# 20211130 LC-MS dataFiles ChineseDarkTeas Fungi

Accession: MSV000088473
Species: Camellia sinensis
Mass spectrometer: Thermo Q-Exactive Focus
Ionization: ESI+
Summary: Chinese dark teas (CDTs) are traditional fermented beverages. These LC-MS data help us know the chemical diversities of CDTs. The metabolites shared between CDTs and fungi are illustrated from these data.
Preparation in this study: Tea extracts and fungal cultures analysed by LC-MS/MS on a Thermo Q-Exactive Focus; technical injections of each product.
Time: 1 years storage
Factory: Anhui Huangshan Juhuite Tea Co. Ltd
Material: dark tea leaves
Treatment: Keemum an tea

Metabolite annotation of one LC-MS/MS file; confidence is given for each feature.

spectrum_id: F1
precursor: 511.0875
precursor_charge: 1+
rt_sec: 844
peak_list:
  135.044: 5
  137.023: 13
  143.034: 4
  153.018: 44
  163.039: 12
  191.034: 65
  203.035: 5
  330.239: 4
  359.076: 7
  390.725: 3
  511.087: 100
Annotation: Level 4: C25H19O12+.
Assigned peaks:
511.087: precursor
359.076: C18H15O8+
203.035: C11H7O4+
191.034: C10H7O4+
163.039: C9H7O3+
153.018: C7H5O4+
143.034: C6H7O4+
137.023: C7H5O3+
135.044: C8H7O2+

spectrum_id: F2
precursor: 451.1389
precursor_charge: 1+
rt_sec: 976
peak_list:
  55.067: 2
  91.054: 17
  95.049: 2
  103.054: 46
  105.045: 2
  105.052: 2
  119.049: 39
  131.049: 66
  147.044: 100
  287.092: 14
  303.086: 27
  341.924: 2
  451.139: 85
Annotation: The ion is C25H23O8+. Estimated probability 1.00.
Assigned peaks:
451.139: precursor
303.086: C16H15O6+
287.092: C16H15O5+
147.044: C9H7O2+
131.049: C9H7O+
119.049: C8H7O+
103.054: C8H7+
91.054: C7H7+

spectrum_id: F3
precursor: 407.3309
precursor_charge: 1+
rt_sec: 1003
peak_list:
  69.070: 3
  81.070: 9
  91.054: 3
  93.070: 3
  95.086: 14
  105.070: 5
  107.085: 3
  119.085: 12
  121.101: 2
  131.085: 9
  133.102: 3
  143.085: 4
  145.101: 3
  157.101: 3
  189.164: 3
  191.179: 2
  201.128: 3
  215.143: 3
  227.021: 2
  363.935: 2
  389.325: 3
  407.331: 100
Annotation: The ion is C29H43O+. Estimated probability 0.98.
Assigned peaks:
407.331: precursor
215.143: C15H19O+
201.128: C14H17O+
191.179: C14H23+
189.164: C14H21+
157.101: C12H13+
145.101: C11H13+
143.085: C11H11+
133.102: C10H13+
131.085: C10H11+
121.101: C9H13+
119.085: C9H11+
107.085: C8H11+
105.070: C8H9+
95.086: C7H11+
93.070: C7H9+
91.054: C7H7+
81.070: C6H9+
69.070: C5H9+
